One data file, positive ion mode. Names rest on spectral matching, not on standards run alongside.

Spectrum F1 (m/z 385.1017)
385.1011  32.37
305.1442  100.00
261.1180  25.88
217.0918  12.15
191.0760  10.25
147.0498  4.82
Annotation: Unassigned. Elutes at 0.9 min.

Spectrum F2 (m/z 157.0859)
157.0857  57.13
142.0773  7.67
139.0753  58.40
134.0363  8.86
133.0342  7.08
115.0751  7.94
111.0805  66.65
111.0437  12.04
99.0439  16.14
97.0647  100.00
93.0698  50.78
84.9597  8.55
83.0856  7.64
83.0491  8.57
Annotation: Ion formula C8H13O3+; adduct and structure open. (p = 1.00). Elutes at 1.1 min.
Assigned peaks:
- 157.0857 = C8H13O3+ (precursor)
- 139.0753 = C8H11O2+
- 115.0751 = C6H11O2+
- 111.0805 = C7H11O+
- 111.0437 = C6H7O2+
- 99.0439 = C5H7O2+
- 97.0647 = C6H9O+
- 93.0698 = C7H9+
- 83.0856 = C6H11+
- 83.0491 = C5H7O+

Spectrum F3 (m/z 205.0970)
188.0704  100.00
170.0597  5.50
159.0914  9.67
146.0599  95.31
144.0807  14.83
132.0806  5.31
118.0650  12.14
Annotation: Neutral formula C11H12N2O2 ([M+H]+); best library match Tryptophan, SMILES [nH]1cc(CC(N)C(=O)O)c2ccccc12. Could also be O=C(O)CNCc1c[nH]c2ccccc12. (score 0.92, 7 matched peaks). Elutes at 0.8 min.
Assigned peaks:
- 188.0704 = C11H10NO2+
- 170.0597 = C11H8NO+
- 159.0914 = C10H11N2+
- 146.0599 = C9H8NO+
- 144.0807 = C10H10N+
- 132.0806 = C9H10N+
- 118.0650 = C8H8N+

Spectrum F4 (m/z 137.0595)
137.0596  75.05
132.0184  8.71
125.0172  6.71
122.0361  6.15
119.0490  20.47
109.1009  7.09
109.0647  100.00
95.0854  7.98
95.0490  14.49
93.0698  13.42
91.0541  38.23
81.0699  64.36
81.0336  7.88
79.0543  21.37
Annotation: Ion formula C8H9O2+; adduct and structure open. (p = 1.00). Elutes at 1.2 min.
Assigned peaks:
- 137.0596 = C8H9O2+ (precursor)
- 119.0490 = C8H7O+
- 109.0647 = C7H9O+
- 95.0490 = C6H7O+
- 93.0698 = C7H9+
- 91.0541 = C7H7+
- 81.0699 = C6H9+
- 81.0336 = C5H5O+
- 79.0543 = C6H7+

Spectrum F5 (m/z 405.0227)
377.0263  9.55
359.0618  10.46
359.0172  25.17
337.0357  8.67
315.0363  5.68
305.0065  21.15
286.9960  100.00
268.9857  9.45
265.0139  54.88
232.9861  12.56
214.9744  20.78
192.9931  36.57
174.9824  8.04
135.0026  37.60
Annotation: Unassigned. Elutes at 0.4 min.

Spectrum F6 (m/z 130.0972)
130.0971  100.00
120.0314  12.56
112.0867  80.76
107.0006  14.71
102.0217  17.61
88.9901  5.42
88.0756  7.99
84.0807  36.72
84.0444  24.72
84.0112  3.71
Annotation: Ion formula C5H12N3O+; adduct and structure open. (p = 1.00). Elutes at 0.3 min.
Assigned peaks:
- 130.0971 = C5H12N3O+ (precursor)
- 112.0867 = C5H10N3+
- 88.0756 = C4H10NO+
- 84.0444 = C4H6NO+
Chance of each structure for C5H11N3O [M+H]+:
- 4-guanidinobutanal, N=C(N)NCCCC=O, p=0.25
- 2-hydroxypyrrolidine-1-carboximidamide, N=C(N)N1CCCC1O, p=0.09
- CN1C(N)=NCCC1O (in silico), p=0.04
- 2-(4,5-dihydro-1H-imidazol-2-ylamino)ethanol, OCCNC1=NCCN1, p=0.04
- 2-(2-amino-4,5-dihydroimidazol-1-yl)ethanol, NC1=NCCN1CCO, p=0.04
- none of these, p=0.54

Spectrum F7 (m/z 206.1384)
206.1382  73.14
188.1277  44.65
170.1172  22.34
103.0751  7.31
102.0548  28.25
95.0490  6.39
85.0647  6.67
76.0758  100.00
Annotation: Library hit: Dexpanthenol; C9H19NO4; [M+H]+; CC(C)(CO)C(O)C(=O)NCCCO. Elutes at 0.5 min.
Assigned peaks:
- 206.1382 = C9H20NO4+ (precursor)
- 188.1277 = C9H18NO3+
- 170.1172 = C9H16NO2+
- 103.0751 = C5H11O2+
- 102.0548 = C4H8NO2+
- 95.0490 = C6H7O+
- 85.0647 = C5H9O+
- 76.0758 = C3H10NO+

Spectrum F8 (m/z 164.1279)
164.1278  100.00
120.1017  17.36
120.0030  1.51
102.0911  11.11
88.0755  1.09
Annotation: C7H18NO3+; most likely C7H17NO3 as [M+H]+. No structure assigned. (p = 0.95). Elutes at 0.3 min.
Assigned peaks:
- 164.1278 = C7H18NO3+ (precursor)
- 120.1017 = C5H14NO2+
- 102.0911 = C5H12NO+
- 88.0755 = C4H10NO+

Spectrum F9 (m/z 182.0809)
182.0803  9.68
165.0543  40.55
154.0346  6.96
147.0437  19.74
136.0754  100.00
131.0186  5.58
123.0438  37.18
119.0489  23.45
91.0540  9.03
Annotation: [M+H]+, C9H11NO3, C(=O)(O)C(N)Cc1ccc(O)cc1, Tyrosine [level 2]. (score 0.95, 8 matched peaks). Elutes at 0.4 min.
Assigned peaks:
- 182.0803 = C9H12NO3+ (precursor)
- 165.0543 = C9H9O3+
- 147.0437 = C9H7O2+
- 136.0754 = C8H10NO+
- 123.0438 = C7H7O2+
- 119.0489 = C8H7O+
- 91.0540 = C7H7+

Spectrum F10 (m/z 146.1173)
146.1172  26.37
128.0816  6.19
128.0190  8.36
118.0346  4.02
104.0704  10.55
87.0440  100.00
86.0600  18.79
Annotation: Ion formula C7H16NO2+; adduct and structure open. (p = 1.00). Elutes at 0.3 min.
Assigned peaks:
- 146.1172 = C7H16NO2+ (precursor)
- 104.0704 = C4H10NO2+
- 87.0440 = C4H7O2+
- 86.0600 = C4H8NO+

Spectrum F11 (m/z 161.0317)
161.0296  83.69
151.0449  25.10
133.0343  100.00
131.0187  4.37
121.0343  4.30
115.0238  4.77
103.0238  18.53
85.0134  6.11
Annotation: Not annotated. Elutes at 0.3 min.

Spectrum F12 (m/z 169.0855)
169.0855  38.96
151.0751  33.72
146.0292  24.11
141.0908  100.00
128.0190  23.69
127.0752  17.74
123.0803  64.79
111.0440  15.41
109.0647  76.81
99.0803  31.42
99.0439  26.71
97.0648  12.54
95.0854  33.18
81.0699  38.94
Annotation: Ion formula C9H13O3+; adduct and structure open. (p = 1.00). Elutes at 0.8 min.
Assigned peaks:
- 169.0855 = C9H13O3+ (precursor)
- 151.0751 = C9H11O2+
- 141.0908 = C8H13O2+
- 127.0752 = C7H11O2+
- 123.0803 = C8H11O+
- 111.0440 = C6H7O2+
- 109.0647 = C7H9O+
- 99.0803 = C6H11O+
- 99.0439 = C5H7O2+
- 97.0648 = C6H9O+
- 95.0854 = C7H11+
- 81.0699 = C6H9+

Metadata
Study organism: Homo sapiens
Acquired on: Q Exactive
Setting: house
Material: surface swab
Extract: ethanol
Project: Homechem LCMS data
Repository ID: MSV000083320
